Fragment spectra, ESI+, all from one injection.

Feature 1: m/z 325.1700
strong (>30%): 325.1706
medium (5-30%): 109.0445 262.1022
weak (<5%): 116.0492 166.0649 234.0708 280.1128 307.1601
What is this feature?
Neutral formula C20H21FN2O ([M+H]+); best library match Citalopram, SMILES CN(C)CCCC1(c2ccc(F)cc2)OCc2cc(C#N)ccc21. Compound class: Benzenoids > Benzene and substituted derivatives. Retention time: 189 s.
Annotated peaks: m/z 325.1706 C20H22FN2O+ precursor | m/z 307.1601 C20H20FN2+ loss of H2O | m/z 280.1128 C18H15FNO+ loss of C2H7N | m/z 262.1022 C18H13FN+ loss of C2H9NO | m/z 116.0492 C8H6N+ | m/z 109.0445 C7H6F+ fluorobenzyl

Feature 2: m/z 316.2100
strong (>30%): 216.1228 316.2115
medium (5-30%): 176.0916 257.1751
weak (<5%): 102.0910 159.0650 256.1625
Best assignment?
Ion C16H30NO5+, likely [M+H]+ of C16H29NO5; structure open. Retention time: 191 s.
Possible structures for C16H29NO5 [M+H]+ (probability): COC(=O)CCC(=O)OCCN1C(C)(C)CC(O)CC1(C)C 37% | C=C(CC(=O)OC)OOCCN1C(C)(C)CC(O)CC1(C)C 17% | other 46%
Annotated peaks: m/z 316.2115 C16H30NO5+ precursor | m/z 257.1751 C14H25O4+ loss of C2H5NO | m/z 216.1228 C10H18NO4+ loss of C6H12O | m/z 176.0916 C7H14NO4+ loss of C9H16O | m/z 159.0650 C7H11O4+ loss of C9H19NO | m/z 102.0910 C5H12NO+

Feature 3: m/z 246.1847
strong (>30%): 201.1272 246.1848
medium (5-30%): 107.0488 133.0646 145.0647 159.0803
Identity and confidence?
The ion is C16H24NO+. Retention time: 196 s.
Annotated peaks: m/z 246.1848 C16H24NO+ precursor | m/z 201.1272 C14H17O+ loss of C2H7N | m/z 159.0803 C11H11O+ loss of C5H13N | m/z 145.0647 C10H9O+ loss of C6H15N | m/z 133.0646 C9H9O+ loss of C7H15N | m/z 107.0488 C7H7O+ loss of C9H17N

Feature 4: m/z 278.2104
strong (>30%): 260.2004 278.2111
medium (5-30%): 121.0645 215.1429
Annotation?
[M+H]+ of C17H27NO2: Venlafaxine, COc1ccc(C(CN(C)C)C2(O)CCCCC2)cc1. Likely class: Phenol ethers. Retention time: 200 s.
Possible structures for C17H27NO2 [M+H]+ (probability): Venlafaxine, COc1ccc(C(CN(C)C)C2(O)CCCCC2)cc1 91% | other 9%
Annotated peaks: m/z 278.2111 C17H28NO2+ precursor | m/z 260.2004 C17H26NO+ loss of H2O | m/z 215.1429 C15H19O+ loss of C2H9NO | m/z 121.0645 C8H9O+ loss of C9H19NO

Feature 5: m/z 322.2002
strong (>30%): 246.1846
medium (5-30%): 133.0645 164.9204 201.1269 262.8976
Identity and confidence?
The ion is C18H28NO4+. Retention time: 206 s.
Annotated peaks: m/z 246.1846 C16H24NO+ loss of C2H4O3 | m/z 201.1269 C14H17O+ loss of C4H11NO3 | m/z 133.0645 C9H9O+ loss of C9H19NO3

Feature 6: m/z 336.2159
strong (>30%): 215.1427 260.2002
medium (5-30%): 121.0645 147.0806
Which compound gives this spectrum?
Ion C19H30NO4+, likely [M+H]+ of C19H29NO4; structure open. Likely class: Phenol ethers. Retention time: 238 s.
Annotated peaks: m/z 260.2002 C17H26NO+ loss of C2H4O3 | m/z 215.1427 C15H19O+ loss of C4H11NO3 | m/z 147.0806 C10H11O+ loss of C9H19NO3 | m/z 121.0645 C8H9O+

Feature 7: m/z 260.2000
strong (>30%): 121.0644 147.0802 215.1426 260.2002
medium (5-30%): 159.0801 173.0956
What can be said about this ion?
The ion is C17H26NO+. Likely class: Phenol ethers. Retention time: 243 s.
Annotated peaks: m/z 260.2002 C17H26NO+ precursor | m/z 215.1426 C15H19O+ loss of C2H7N | m/z 173.0956 C12H13O+ loss of C5H13N | m/z 159.0801 C11H11O+ loss of C6H15N | m/z 147.0802 C10H11O+ loss of C7H15N | m/z 121.0644 C8H9O+ loss of C9H17N

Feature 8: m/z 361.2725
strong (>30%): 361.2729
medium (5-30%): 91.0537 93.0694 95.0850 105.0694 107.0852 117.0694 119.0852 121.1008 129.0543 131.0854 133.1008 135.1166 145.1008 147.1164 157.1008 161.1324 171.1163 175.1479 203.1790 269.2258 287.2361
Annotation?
The ion is C23H37O3+. Retention time: 315 s.
Annotated peaks: m/z 361.2729 C23H37O3+ precursor | m/z 287.2361 C20H31O+ loss of C3H6O2 | m/z 269.2258 C20H29+ loss of C3H8O3 | m/z 203.1790 C15H23+ loss of C8H14O3 | m/z 175.1479 C13H19+ loss of C10H18O3 | m/z 171.1163 C13H15+ loss of C10H22O3 | m/z 161.1324 C12H17+ | m/z 157.1008 C12H13+ | m/z 147.1164 C11H15+ | m/z 145.1008 C11H13+ | m/z 135.1166 C10H15+ | m/z 133.1008 C10H13+ | m/z 131.0854 C10H11+ | m/z 129.0543 C6H9O3+ | m/z 121.1008 C9H13+ | m/z 119.0852 C9H11+ | m/z 117.0694 C9H9+ | m/z 107.0852 C8H11+ | m/z 105.0694 C8H9+ | m/z 95.0850 C7H11+ | m/z 93.0694 C7H9+ | m/z 91.0537 C7H7+

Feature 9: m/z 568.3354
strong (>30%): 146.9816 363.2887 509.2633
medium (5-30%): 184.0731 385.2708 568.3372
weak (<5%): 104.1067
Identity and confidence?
[M+Na]+ of LPC 20:3, C28H52NO7P. Retention time: 418 s.
Annotated peaks: m/z 568.3372 C28H52NNaO7P+ precursor | m/z 509.2633 C25H43NaO7P+ loss of C3H9N | m/z 363.2887 C23H39O3+ | m/z 146.9816 C2H5NaO4P+ | m/z 104.1067 C5H14NO+

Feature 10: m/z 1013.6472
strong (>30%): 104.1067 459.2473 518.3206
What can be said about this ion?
The ion is C48H100N2NaO14P2+. Likely class: Glycerophospholipids. Retention time: 449 s.
Annotated peaks: m/z 104.1067 C5H14NO+

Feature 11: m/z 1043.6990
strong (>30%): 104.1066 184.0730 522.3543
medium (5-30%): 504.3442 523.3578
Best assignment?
The ion is C52H105N2O14P2+. Likely class: Glycerophospholipids. Retention time: 461 s.
Annotated peaks: m/z 184.0730 C5H15NO4P+ | m/z 104.1066 C5H14NO+

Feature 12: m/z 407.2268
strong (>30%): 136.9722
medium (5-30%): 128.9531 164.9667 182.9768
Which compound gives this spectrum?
Ion C20H39O4S2+, likely [M+H]+ of C20H38O4S2; structure open. Retention time: 674 s.
Possible structures for C20H38O4S2 [M+H]+ (probability): CCCCC(CC)COC(=O)CSSCC(=O)OCC(CC)CCCC 8% | CC(C)CCCCCOC(=O)CSSCC(=O)OCCCCCC(C)C 5% | CCCCCCCCCCCCCCCCOC(=O)CSSCC(=O)O (in silico) 4% | CC(C)CCC(C)COC(=O)CSSCC(=O)OCC(C)CCC(C)C 3% | CCCCC(CCC)OC(=O)CSSCC(=O)OC(CCC)CCCC 3% | other 77%
Annotated peaks: m/z 182.9768 C4H7O4S2+ | m/z 164.9667 C4H5O3S2+ | m/z 136.9722 C3H5O2S2+

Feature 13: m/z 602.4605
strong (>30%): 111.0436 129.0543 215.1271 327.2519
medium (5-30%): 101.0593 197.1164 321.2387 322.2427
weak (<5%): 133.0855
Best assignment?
Ion C33H64NO8+, likely [M+NH4]+ of C33H60O8; structure open. Retention time: 706 s.
Possible structures for C33H60O8 [M+NH4]+ (probability): CCCCC(CC)COC(=O)CCCCC(=O)OCC(C)(C)COC(=O)CCCCC(=O)OCC(CC)CCCC (in silico) 11% | other 89%
Annotated peaks: m/z 327.2519 C19H35O4+ | m/z 215.1271 C11H19O4+ | m/z 197.1164 C11H17O3+ | m/z 129.0543 C6H9O3+ | m/z 111.0436 C6H7O2+ | m/z 101.0593 C5H9O2+

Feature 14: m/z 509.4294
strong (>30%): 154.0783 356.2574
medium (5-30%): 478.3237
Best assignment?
Unassigned. Retention time: 758 s.

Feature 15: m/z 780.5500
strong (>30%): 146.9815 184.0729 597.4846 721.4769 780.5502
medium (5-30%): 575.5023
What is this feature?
Ion C42H80NNaO8P+, likely [M+Na]+ of C42H80NO8P; structure open. Likely class: Glycerophospholipids. Retention time: 1129 s.
Annotated peaks: m/z 780.5502 C42H80NNaO8P+ precursor | m/z 721.4769 C39H71NaO8P+ loss of C3H9N | m/z 146.9815 C2H5NaO4P+

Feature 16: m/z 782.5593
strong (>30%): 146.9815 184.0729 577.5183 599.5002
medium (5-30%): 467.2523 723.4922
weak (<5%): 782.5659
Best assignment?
The ion is C42H82NNaO8P+. Likely class: Glycerophospholipids. Retention time: 1213 s.
Annotated peaks: m/z 782.5659 C42H82NNaO8P+ precursor | m/z 723.4922 C39H73NaO8P+ loss of C3H9N | m/z 577.5183 C37H69O4+ | m/z 467.2523 C23H41NaO6P+ | m/z 146.9815 C2H5NaO4P+

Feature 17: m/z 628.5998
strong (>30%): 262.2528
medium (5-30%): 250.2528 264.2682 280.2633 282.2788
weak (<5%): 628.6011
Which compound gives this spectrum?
The ion is C42H78NO2+. Retention time: 1404 s.
Annotated peaks: m/z 628.6011 C42H78NO2+ precursor | m/z 282.2788 C18H36NO+ | m/z 280.2633 C18H34NO+ | m/z 264.2682 C18H34N+ | m/z 262.2528 C18H32N+ | m/z 250.2528 C17H32N+

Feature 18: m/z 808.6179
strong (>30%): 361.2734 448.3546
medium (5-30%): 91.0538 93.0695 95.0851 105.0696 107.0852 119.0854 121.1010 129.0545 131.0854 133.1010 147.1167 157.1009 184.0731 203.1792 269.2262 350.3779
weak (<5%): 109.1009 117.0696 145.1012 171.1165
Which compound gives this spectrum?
The ion is C47H87NO7P+. Likely class: Glycerophospholipids. Retention time: 1430 s.
Annotated peaks: m/z 448.3546 C24H51NO4P+ | m/z 361.2734 C23H37O3+ | m/z 350.3779 C24H48N+ | m/z 269.2262 C20H29+ | m/z 203.1792 C15H23+ | m/z 184.0731 C5H15NO4P+ | m/z 171.1165 C13H15+ | m/z 157.1009 C12H13+ | m/z 147.1167 C11H15+ | m/z 145.1012 C11H13+ | m/z 133.1010 C10H13+ | m/z 131.0854 C10H11+ | m/z 129.0545 C6H9O3+ | m/z 121.1010 C9H13+ | m/z 119.0854 C9H11+ | m/z 117.0696 C9H9+ | m/z 109.1009 C8H13+ | m/z 107.0852 C8H11+ | m/z 105.0696 C8H9+ | m/z 95.0851 C7H11+ | m/z 93.0695 C7H9+ | m/z 91.0538 C7H7+

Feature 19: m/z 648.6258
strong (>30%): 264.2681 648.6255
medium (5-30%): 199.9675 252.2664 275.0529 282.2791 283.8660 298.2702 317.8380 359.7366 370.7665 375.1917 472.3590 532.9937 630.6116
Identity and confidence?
Head-group and chain ions give ceramide: Cer 18:1;O2/24:1, C42H81NO3, [M+H]+. Double-bond positions are not determined. Retention time: 1455 s.
Annotated peaks: m/z 648.6255 C42H82NO3+ precursor | m/z 282.2791 C18H36NO+ | m/z 264.2681 C18H34N+

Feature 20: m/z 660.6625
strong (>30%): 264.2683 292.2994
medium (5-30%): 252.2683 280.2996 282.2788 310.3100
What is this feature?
Cer 44:1;O2, C44H87NO3, [M+H-H2O]+; ceramide by its class-specific fragments. Only the total of carbons and double bonds is known. Retention time: 1549 s.
Annotated peaks: m/z 310.3100 C20H40NO+ | m/z 292.2994 C20H38N+ | m/z 282.2788 C18H36NO+ | m/z 280.2996 C19H38N+ | m/z 264.2683 C18H34N+ | m/z 252.2683 C17H34N+

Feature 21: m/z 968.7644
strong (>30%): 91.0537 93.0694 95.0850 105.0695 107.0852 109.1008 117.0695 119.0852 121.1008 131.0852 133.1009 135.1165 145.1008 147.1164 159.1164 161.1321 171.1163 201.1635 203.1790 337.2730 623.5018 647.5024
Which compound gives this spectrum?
[M+NH4]+ of TG 60:12, C63H98O6 (rule-based lipid annotation). Retention time: 1566 s.
Annotated peaks: m/z 647.5024 C43H67O4+ | m/z 623.5018 C41H67O4+ | m/z 337.2730 C21H37O3+ | m/z 203.1790 C15H23+ | m/z 201.1635 C15H21+ | m/z 171.1163 C13H15+ | m/z 161.1321 C12H17+ | m/z 159.1164 C12H15+ | m/z 147.1164 C11H15+ | m/z 145.1008 C11H13+ | m/z 135.1165 C10H15+ | m/z 133.1009 C10H13+ | m/z 131.0852 C10H11+ | m/z 121.1008 C9H13+ | m/z 119.0852 C9H11+ | m/z 117.0695 C9H9+ | m/z 109.1008 C8H13+ | m/z 107.0852 C8H11+ | m/z 105.0695 C8H9+ | m/z 95.0850 C7H11+ | m/z 93.0694 C7H9+ | m/z 91.0537 C7H7+

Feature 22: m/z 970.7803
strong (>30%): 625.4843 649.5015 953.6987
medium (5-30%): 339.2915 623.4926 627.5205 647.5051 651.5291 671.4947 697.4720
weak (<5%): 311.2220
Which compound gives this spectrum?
The ion is C63H104NO6+. Retention time: 1594 s.
Annotated peaks: m/z 649.5015 C42H67NO4+• | m/z 647.5051 C43H67O4+ | m/z 625.4843 C43H63NO2+• | m/z 339.2915 C24H37N+• | m/z 311.2220 C18H31O4+

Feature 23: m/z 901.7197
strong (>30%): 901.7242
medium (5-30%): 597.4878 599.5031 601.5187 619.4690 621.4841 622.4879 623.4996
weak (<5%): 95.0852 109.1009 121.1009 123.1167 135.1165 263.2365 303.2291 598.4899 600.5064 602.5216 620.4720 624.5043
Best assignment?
Ion C57H98NaO6+, likely [M+Na]+ of C57H98O6; structure open. Likely class: Glycerolipids. Retention time: 1598 s.
Annotated peaks: m/z 901.7242 C57H98NaO6+ precursor | m/z 601.5187 C39H69O4+ | m/z 599.5031 C39H67O4+ | m/z 597.4878 C39H65O4+ | m/z 303.2291 C18H32NaO2+ | m/z 263.2365 C18H31O+ | m/z 135.1165 C10H15+ | m/z 123.1167 C9H15+ | m/z 121.1009 C9H13+ | m/z 109.1009 C8H13+ | m/z 95.0852 C7H11+

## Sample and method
Source: Homo sapiens
Instrument: LTQ Velos ETD
Sample: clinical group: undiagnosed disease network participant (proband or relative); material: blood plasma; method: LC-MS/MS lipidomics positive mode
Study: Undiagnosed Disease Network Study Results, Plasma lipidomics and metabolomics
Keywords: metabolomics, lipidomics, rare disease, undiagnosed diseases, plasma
